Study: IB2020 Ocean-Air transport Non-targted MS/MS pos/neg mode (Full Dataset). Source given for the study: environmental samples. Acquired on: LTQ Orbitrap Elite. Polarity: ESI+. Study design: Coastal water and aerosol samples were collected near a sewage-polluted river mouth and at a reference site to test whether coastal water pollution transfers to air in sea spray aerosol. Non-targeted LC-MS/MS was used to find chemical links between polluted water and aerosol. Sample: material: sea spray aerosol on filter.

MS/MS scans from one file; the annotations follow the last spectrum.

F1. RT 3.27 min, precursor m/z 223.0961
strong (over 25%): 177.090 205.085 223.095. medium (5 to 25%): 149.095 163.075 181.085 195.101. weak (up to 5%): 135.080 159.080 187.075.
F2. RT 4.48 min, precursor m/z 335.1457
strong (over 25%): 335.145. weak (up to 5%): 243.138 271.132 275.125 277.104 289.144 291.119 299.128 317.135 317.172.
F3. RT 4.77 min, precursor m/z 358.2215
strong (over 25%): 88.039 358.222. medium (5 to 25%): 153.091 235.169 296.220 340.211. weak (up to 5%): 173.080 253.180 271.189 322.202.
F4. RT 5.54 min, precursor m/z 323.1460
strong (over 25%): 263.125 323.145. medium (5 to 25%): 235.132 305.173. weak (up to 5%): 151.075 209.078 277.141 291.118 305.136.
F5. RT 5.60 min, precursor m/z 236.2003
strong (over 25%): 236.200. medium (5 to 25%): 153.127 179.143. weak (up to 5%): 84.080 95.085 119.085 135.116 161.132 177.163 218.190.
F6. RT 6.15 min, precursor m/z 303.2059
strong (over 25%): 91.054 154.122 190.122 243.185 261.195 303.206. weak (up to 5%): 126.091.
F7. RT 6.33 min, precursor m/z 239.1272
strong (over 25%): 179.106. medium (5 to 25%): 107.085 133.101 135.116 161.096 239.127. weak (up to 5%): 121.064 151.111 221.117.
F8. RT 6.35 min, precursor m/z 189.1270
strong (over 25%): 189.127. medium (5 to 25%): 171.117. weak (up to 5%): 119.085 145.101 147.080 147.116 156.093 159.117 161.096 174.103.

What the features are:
F1 (223.0961): Composition C12H15O4+; not identified further.
F2 (335.1457): Ion C16H24NaO6+, likely [M+Na]+ of C16H24O6; structure open.
Chance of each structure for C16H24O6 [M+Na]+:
CC(C)(O)C1CC23OC2C2OC(C)(C)C(O)CC24OC4C3O1 (0.07)
Pestalotheol A, CC1(C)CC(=O)C2=C(O1)C(O)C1(O)CC(C(C)(C)O)OC1C2 (0.06)
something else (0.87)
F3 (358.2215): Ion C18H32NO6+, likely [M+H]+ of C18H31NO6; structure open.
F4 (323.1460): Ion C15H24NaO6+, likely [M+Na]+ of C15H24O6; structure open.
F5 (236.2003): Composition C15H26NO+; not identified further.
F6 (303.2059): Ion C18H27N2O2+, likely [M+H]+ of C18H26N2O2; structure open.
Chance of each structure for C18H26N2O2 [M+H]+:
CC(=O)N(CCCN1CCCCCC1=O)Cc1ccccc1 (in silico) (0.15)
something else (0.85)
F7 (239.1272): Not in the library, but it fragments like Loliolide (CC1(C)CC(O)CC2(C)OC(=O)C=C12) offset by +42.0106 = +C2H2O. So [M+H]+ of C13H18O4. Suggests an acetyl group added. The scaffold is a hypothesis.
F8 (189.1270): Composition C13H17O+; not identified further.
